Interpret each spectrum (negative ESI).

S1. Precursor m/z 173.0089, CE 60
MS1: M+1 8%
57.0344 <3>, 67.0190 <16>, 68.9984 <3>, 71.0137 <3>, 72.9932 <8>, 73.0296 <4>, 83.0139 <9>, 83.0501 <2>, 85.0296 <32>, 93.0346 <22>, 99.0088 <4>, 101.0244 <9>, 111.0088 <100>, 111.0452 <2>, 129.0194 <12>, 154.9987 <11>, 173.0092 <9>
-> Ion C6H5O6-, likely [M-H]- of C6H6O6; structure open. Observed at 0.6 min.
Fragment ions: 67.0190 C4H3O- loss of C2H2O5; 72.9932 C2HO3- loss of C4H4O3; 73.0296 C3H5O2- loss of C3O4; 83.0139 C4H3O2- loss of C2H2O4; 85.0296 C4H5O2- loss of C2O4; 99.0088 C4H3O3- loss of C2H2O3; 101.0244 C4H5O3- loss of C2O3; 111.0088 C5H3O3- loss of CH2O3; 129.0194 C5H5O4- loss of CO2; 173.0092 C6H5O6- precursor
Chance of each structure for C6H6O6 [M-H]-: O=CC(O)C1OC(=O)C(O)=C1O: 18%; 2-hydroxy-2-(hydroxymethyl)-1,3-dioxepine-4,7-dione, O=C1C=CC(=O)OC(O)(CO)O1: 4%; not listed: 78%

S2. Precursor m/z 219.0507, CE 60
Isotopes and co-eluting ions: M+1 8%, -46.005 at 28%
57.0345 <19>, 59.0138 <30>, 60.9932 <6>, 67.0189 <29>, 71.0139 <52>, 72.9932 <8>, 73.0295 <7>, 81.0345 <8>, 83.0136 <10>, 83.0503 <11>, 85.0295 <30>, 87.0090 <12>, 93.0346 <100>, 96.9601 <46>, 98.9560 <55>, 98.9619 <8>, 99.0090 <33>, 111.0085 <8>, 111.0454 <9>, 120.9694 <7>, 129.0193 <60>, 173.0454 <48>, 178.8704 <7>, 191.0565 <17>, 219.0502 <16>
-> Ion formula C8H11O7-; adduct and structure open. Observed at 0.6 min.
Fragment ions: 57.0345 C3H5O- loss of C5H6O6; 59.0138 C2H3O2- loss of C6H8O5; 60.9932 CHO3- loss of C7H10O4; 67.0189 C4H3O- loss of C4H8O6; 71.0139 C3H3O2- loss of C5H8O5; 72.9932 C2HO3- loss of C6H10O4; 73.0295 C3H5O2- loss of C5H6O5; 81.0345 C5H5O- loss of C3H6O6; 83.0136 C4H3O2- loss of C4H8O5; 83.0503 C5H7O- loss of C3H4O6; 85.0295 C4H5O2- loss of C4H6O5; 87.0090 C3H3O3- loss of C5H8O4; 93.0346 C6H5O- loss of C2H6O6; 99.0090 C4H3O3- loss of C4H8O4; 111.0085 C5H3O3- loss of C3H8O4; 111.0454 C6H7O2- loss of C2H4O5; 129.0193 C5H5O4- loss of C3H6O3; 173.0454 C7H9O5- loss of CH2O2; 191.0565 C7H11O6- loss of CO; 219.0502 C8H11O7- precursor

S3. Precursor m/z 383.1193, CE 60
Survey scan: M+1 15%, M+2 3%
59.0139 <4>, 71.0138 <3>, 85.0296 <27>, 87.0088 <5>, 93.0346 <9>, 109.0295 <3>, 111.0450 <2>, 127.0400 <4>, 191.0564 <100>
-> Ion formula C14H23O12-; adduct and structure open. Class: Organooxygen compounds. Observed at 0.5 min.
Fragment ions: 59.0139 C2H3O2-; 85.0296 C4H5O2-; 87.0088 C3H3O3-; 93.0346 C6H5O-; 127.0400 C6H7O3-; 191.0564 C7H11O6- loss of C7H12O6

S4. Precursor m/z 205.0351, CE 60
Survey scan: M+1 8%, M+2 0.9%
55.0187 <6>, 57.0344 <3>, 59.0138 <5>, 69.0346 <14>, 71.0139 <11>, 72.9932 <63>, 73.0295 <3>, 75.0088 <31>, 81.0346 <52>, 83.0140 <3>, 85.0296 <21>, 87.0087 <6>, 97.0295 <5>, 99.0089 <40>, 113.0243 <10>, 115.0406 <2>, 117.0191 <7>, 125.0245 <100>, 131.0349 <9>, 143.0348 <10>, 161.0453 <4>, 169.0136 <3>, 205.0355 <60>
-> Ion C7H9O7-, likely [M-H]- of C7H10O7; structure open. Observed at 0.6 min.
Fragment ions: 55.0187 C3H3O- loss of C4H6O6; 59.0138 C2H3O2- loss of C5H6O5; 69.0346 C4H5O- loss of C3H4O6; 71.0139 C3H3O2- loss of C4H6O5; 72.9932 C2HO3- loss of C5H8O4; 75.0088 C2H3O3- loss of C5H6O4; 81.0346 C5H5O- loss of C2H4O6; 85.0296 C4H5O2- loss of C3H4O5; 87.0087 C3H3O3- loss of C4H6O4; 97.0295 C5H5O2- loss of C2H4O5; 99.0089 C4H3O3- loss of C3H6O4; 113.0243 C5H5O3- loss of C2H4O4; 117.0191 C4H5O4- loss of C3H4O3; 125.0245 C6H5O3- loss of CH4O4; 131.0349 C5H7O4- loss of C2H2O3; 143.0348 C6H7O4- loss of CH2O3; 161.0453 C6H9O5- loss of CO2; 205.0355 C7H9O7- precursor
Chance of each structure for C7H10O7 [M-H]-: O=C(O)C(O)CC1OC(=O)C(O)C1O: 14%; 2,6-dihydroxy-4-oxoheptanedioic acid, O=C(CC(O)C(=O)O)CC(O)C(=O)O: 4%; not listed: 82%

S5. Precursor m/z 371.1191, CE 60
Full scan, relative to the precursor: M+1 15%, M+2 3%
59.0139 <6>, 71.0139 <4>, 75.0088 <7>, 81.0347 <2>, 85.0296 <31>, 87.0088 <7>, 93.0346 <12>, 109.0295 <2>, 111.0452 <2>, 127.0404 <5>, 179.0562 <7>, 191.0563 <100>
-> Ion C13H23O12-, likely [M-H]- of C13H24O12; structure open. Class: Organooxygen compounds. Observed at 0.5 min.
Fragment ions: 59.0139 C2H3O2-; 75.0088 C2H3O3-; 85.0296 C4H5O2-; 87.0088 C3H3O3-; 93.0346 C6H5O-; 127.0404 C6H7O3-; 179.0562 C6H11O6- loss of C7H12O6; 191.0563 C7H11O6- loss of C6H12O6

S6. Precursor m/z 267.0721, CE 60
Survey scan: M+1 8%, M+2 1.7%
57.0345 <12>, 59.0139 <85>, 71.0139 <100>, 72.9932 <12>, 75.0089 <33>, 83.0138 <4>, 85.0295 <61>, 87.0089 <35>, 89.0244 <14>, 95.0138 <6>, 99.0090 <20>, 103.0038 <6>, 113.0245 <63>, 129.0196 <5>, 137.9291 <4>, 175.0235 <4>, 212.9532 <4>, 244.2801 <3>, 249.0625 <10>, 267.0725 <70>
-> Ion C9H15O9-, likely [M-H]- of C9H16O9; structure open. Observed at 0.5 min.
Fragment ions: 57.0345 C3H5O-; 59.0139 C2H3O2-; 71.0139 C3H3O2- loss of C6H12O7; 72.9932 C2HO3- loss of C7H14O6; 75.0089 C2H3O3- loss of C7H12O6; 85.0295 C4H5O2- loss of C5H10O7; 87.0089 C3H3O3- loss of C6H12O6; 89.0244 C3H5O3- loss of C6H10O6; 95.0138 C5H3O2- loss of C4H12O7; 99.0090 C4H3O3- loss of C5H12O6; 103.0038 C3H3O4- loss of C6H12O5; 113.0245 C5H5O3- loss of C4H10O6; 129.0196 C5H5O4- loss of C4H10O5; 249.0625 C9H13O8- loss of H2O; 267.0725 C9H15O9- precursor
Chance of each structure for C9H16O9 [M-H]-: O=C(O)C1OC(OCC(O)CO)C(O)C(O)C1O (in silico): 6%; O=C(O)C1OC(C(O)C(O)CO)C(O)C(O)C1O: 5%; O=C(O)C1OC(OC(CO)CO)C(O)C(O)C1O (in silico): 4%; not listed: 85%

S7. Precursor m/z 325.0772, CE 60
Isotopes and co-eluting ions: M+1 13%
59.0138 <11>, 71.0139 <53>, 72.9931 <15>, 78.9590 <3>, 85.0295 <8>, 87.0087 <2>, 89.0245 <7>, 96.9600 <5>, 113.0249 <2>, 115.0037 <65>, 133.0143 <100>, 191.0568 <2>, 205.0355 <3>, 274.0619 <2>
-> Ion formula C11H17O11-; adduct and structure open. Observed at 0.6 min.
Fragment ions: 59.0138 C2H3O2-; 71.0139 C3H3O2-; 72.9931 C2HO3-; 85.0295 C4H5O2-; 89.0245 C3H5O3-; 115.0037 C4H3O4-; 133.0143 C4H5O5- loss of C7H12O6

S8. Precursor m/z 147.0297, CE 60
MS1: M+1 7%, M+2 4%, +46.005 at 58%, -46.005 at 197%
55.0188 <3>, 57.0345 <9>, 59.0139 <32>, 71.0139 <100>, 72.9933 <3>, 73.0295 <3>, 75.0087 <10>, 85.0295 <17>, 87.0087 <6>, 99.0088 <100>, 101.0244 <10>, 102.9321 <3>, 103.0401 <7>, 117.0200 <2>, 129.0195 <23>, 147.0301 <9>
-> Ion formula C5H7O5-; adduct and structure open. Observed at 0.7 min.
Fragment ions: 57.0345 C3H5O- loss of C2H2O4; 59.0139 C2H3O2- loss of C3H4O3; 71.0139 C3H3O2- loss of C2H4O3; 75.0087 C2H3O3- loss of C3H4O2; 85.0295 C4H5O2- loss of CH2O3; 87.0087 C3H3O3- loss of C2H4O2; 99.0088 C4H3O3- loss of CH4O2; 101.0244 C4H5O3- loss of CH2O2; 103.0401 C4H7O3- loss of CO2; 129.0195 C5H5O4- loss of H2O; 147.0301 C5H7O5- precursor

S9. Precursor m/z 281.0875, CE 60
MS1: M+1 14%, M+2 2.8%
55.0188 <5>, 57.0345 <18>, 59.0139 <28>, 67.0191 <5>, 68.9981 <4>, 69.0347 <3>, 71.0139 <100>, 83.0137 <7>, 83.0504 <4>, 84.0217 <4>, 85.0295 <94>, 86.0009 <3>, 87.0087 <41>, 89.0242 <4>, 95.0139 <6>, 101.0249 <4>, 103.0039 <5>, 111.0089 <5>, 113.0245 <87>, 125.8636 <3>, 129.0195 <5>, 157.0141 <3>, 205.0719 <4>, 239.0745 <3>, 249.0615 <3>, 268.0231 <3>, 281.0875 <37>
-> Ion C10H17O9-, likely [M-H]- of C10H18O9; structure open. Observed at 0.7 min.
Fragment ions: 55.0188 C3H3O-; 57.0345 C3H5O-; 59.0139 C2H3O2-; 67.0191 C4H3O-; 68.9981 C3HO2-; 71.0139 C3H3O2-; 83.0137 C4H3O2- loss of C6H14O7; 85.0295 C4H5O2- loss of C6H12O7; 87.0087 C3H3O3- loss of C7H14O6; 89.0242 C3H5O3- loss of C7H12O6; 95.0139 C5H3O2- loss of C5H14O7; 101.0249 C4H5O3- loss of C6H12O6; 103.0039 C3H3O4- loss of C7H14O5; 111.0089 C5H3O3- loss of C5H14O6; 113.0245 C5H5O3- loss of C5H12O6; 129.0195 C5H5O4- loss of C5H12O5; 205.0719 C8H13O6- loss of C2H4O3; 281.0875 C10H17O9- precursor

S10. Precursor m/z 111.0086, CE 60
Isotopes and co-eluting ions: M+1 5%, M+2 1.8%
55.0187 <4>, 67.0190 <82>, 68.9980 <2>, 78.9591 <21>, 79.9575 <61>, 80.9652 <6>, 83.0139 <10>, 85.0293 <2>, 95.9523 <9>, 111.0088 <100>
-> Ion C5H3O3-, likely [M-H]- of C5H4O3; structure open. Observed at 0.6 min.
Fragment ions: 55.0187 C3H3O- loss of C2O2; 67.0190 C4H3O- loss of CO2; 83.0139 C4H3O2- loss of CO; 111.0088 C5H3O3- precursor
Chance of each structure for C5H4O3 [M-H]-: O=C1C=CC(=CO)O1 (in silico): 14%; 3-hydroxy-2H-pyran-2-one, O=c1occcc1O: 8%; Citraconic anhydride, CC1=CC(=O)OC1=O: 5%; not listed: 73%

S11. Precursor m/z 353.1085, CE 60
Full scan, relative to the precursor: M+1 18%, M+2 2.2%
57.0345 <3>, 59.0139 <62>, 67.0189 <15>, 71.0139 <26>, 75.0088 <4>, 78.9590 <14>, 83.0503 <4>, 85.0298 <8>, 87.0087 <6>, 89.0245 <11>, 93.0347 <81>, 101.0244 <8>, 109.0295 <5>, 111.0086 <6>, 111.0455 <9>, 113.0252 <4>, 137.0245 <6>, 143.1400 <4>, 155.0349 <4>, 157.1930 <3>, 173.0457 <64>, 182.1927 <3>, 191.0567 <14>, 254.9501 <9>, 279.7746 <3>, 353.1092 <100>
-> Ion C13H21O11-, likely [M-H]- of C13H22O11; structure open. Observed at 0.7 min.
Fragment ions: 59.0139 C2H3O2-; 67.0189 C4H3O-; 71.0139 C3H3O2-; 75.0088 C2H3O3-; 83.0503 C5H7O-; 85.0298 C4H5O2-; 87.0087 C3H3O3-; 89.0245 C3H5O3-; 93.0347 C6H5O-; 101.0244 C4H5O3-; 109.0295 C6H5O2-; 111.0086 C5H3O3-; 111.0455 C6H7O2-; 113.0252 C5H5O3-; 137.0245 C7H5O3-; 155.0349 C7H7O4- loss of C6H14O7; 173.0457 C7H9O5- loss of C6H12O6; 191.0567 C7H11O6- loss of C6H10O5; 353.1092 C13H21O11- precursor

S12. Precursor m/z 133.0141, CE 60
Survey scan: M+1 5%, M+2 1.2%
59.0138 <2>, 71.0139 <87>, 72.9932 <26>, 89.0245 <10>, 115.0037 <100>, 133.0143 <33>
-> Ion formula C4H5O5-; adduct and structure open. Class: Hydroxy acids and derivatives. Observed at 0.6 min.
Fragment ions: 71.0139 C3H3O2- loss of CH2O3; 72.9932 C2HO3- loss of C2H4O2; 89.0245 C3H5O3- loss of CO2; 115.0037 C4H3O4- loss of H2O; 133.0143 C4H5O5- precursor

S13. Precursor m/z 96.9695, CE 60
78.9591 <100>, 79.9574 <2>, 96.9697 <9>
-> Ion formula H2O4P-; adduct and structure open. Possibly formed in the source. Observed at 0.7 min.
Fragment ions: 78.9591 O3P- loss of H2O; 96.9697 H2O4P- precursor

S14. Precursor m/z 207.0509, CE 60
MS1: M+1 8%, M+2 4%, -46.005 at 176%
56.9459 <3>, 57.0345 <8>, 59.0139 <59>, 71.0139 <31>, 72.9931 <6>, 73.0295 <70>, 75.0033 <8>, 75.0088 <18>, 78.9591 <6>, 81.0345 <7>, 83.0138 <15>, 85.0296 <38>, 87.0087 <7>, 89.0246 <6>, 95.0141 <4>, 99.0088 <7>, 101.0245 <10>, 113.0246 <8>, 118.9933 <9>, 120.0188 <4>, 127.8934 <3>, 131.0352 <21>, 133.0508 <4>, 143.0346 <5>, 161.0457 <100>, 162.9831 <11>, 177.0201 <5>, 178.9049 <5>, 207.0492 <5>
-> Ion formula C7H11O7-; adduct and structure open. Observed at 0.7 min.
Fragment ions: 57.0345 C3H5O- loss of C4H6O6; 59.0139 C2H3O2- loss of C5H8O5; 71.0139 C3H3O2- loss of C4H8O5; 72.9931 C2HO3- loss of C5H10O4; 73.0295 C3H5O2- loss of C4H6O5; 75.0088 C2H3O3- loss of C5H8O4; 81.0345 C5H5O- loss of C2H6O6; 83.0138 C4H3O2- loss of C3H8O5; 85.0296 C4H5O2- loss of C3H6O5; 87.0087 C3H3O3- loss of C4H8O4; 89.0246 C3H5O3- loss of C4H6O4; 99.0088 C4H3O3- loss of C3H8O4; 101.0245 C4H5O3- loss of C3H6O4; 113.0246 C5H5O3- loss of C2H6O4; 131.0352 C5H7O4- loss of C2H4O3; 143.0346 C6H7O4- loss of CH2O2 + H2O; 161.0457 C6H9O5- loss of CH2O2; 207.0492 C7H11O7- precursor

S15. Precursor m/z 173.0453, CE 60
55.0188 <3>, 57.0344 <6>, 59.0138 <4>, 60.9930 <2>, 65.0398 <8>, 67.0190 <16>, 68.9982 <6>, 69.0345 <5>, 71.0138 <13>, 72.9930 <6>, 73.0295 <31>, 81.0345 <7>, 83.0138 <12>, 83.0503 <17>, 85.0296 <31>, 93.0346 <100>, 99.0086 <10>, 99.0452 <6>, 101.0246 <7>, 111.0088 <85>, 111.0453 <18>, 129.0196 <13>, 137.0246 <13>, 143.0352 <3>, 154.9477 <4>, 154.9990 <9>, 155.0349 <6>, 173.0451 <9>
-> Ion formula C7H9O5-; adduct and structure open. Observed at 0.7 min.
Fragment ions: 57.0344 C3H5O- loss of C4H4O4; 65.0398 C5H5- loss of C2H4O5; 67.0190 C4H3O- loss of C3H6O4; 68.9982 C3HO2- loss of C4H8O3; 69.0345 C4H5O- loss of C3H4O4; 71.0138 C3H3O2- loss of C4H6O3; 72.9930 C2HO3- loss of C5H8O2; 73.0295 C3H5O2- loss of C4H4O3; 81.0345 C5H5O- loss of C2H4O4; 83.0138 C4H3O2- loss of C3H6O3; 83.0503 C5H7O- loss of C2H2O4; 85.0296 C4H5O2- loss of C3H4O3; 93.0346 C6H5O- loss of CH4O4; 99.0086 C4H3O3- loss of C3H6O2; 99.0452 C5H7O2- loss of C2H2O3; 101.0246 C4H5O3- loss of C3H4O2; 111.0088 C5H3O3- loss of C2H6O2; 111.0453 C6H7O2- loss of CH2O3; 129.0196 C5H5O4- loss of C2H4O; 137.0246 C7H5O3- loss of 2 H2O; 155.0349 C7H7O4- loss of H2O; 173.0451 C7H9O5- precursor

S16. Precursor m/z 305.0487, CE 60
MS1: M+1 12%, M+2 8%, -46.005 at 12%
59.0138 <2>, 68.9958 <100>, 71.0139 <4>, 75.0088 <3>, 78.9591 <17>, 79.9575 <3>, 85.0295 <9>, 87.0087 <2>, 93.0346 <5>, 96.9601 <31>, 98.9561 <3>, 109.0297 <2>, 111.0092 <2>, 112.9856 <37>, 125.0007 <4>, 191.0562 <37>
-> Ion formula C9H12F3O8-; adduct and structure open. Class: Organooxygen compounds. This ion alone may not settle the call. Observed at 0.6 min.
Fragment ions: 68.9958 CF3-; 85.0295 C4H5O2-; 93.0346 C6H5O-; 112.9856 C2F3O2- loss of C7H12O6; 191.0562 C7H11O6- loss of C2HF3O2

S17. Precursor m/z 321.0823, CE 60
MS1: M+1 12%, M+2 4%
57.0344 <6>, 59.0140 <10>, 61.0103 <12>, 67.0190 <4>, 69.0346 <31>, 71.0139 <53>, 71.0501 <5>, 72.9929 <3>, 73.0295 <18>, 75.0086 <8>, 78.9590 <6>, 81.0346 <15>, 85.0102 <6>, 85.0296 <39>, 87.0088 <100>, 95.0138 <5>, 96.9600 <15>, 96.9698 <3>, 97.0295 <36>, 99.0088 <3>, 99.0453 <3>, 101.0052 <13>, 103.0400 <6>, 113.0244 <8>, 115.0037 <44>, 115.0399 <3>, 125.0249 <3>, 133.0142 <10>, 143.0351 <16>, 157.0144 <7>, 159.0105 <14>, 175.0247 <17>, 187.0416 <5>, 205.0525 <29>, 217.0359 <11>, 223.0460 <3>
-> Ion C12H17O10-, likely [M-H]- of C12H18O10; structure open. Observed at 0.7 min.
Fragment ions: 57.0344 C3H5O-; 59.0140 C2H3O2-; 69.0346 C4H5O-; 71.0139 C3H3O2-; 71.0501 C4H7O-; 73.0295 C3H5O2-; 75.0086 C2H3O3-; 81.0346 C5H5O-; 85.0296 C4H5O2-; 87.0088 C3H3O3-; 95.0138 C5H3O2-; 97.0295 C5H5O2-; 103.0400 C4H7O3-; 113.0244 C5H5O3-; 115.0037 C4H3O4-; 133.0142 C4H5O5- loss of C8H12O5; 143.0351 C6H7O4- loss of C6H10O6; 157.0144 C6H5O5- loss of C6H12O5; 175.0247 C6H7O6- loss of C6H10O4; 217.0359 C8H9O7- loss of C4H8O3

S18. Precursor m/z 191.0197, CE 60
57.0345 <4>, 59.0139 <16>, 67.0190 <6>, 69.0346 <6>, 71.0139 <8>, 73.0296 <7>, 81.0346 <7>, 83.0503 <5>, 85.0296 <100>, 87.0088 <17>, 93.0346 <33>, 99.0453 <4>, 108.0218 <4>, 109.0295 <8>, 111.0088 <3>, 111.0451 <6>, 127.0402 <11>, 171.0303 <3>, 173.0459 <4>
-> C6H8O7, seen as [M-H]-; assigned to Citric acid, O=C(O)CC(O)(CC(=O)O)C(=O)O. Class: Carboxylic acids and derivatives. Observed at 0.5 min.
Fragment ions: 59.0139 C2H3O2- acetate or sugar cross-ring ion; 67.0190 C4H3O- loss of C2H4O6; 69.0346 C4H5O- loss of C2H2O6; 71.0139 C3H3O2- loss of C3H4O5; 73.0296 C3H5O2- loss of C3H2O5; 85.0296 C4H5O2- loss of C2H2O5; 87.0088 C3H3O3- loss of C3H4O4
Chance of each structure for C6H8O7 [M-H]-: Citric acid, O=C(O)CC(O)(CC(=O)O)C(=O)O: 92%; not listed: 8%

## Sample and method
Acquired on: Thermo Q Exactive Orbitrap
Study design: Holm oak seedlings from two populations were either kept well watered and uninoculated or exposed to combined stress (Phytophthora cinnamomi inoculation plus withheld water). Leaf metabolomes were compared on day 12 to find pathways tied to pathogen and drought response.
Run type: pooled QC
Method: negative mode
Sample: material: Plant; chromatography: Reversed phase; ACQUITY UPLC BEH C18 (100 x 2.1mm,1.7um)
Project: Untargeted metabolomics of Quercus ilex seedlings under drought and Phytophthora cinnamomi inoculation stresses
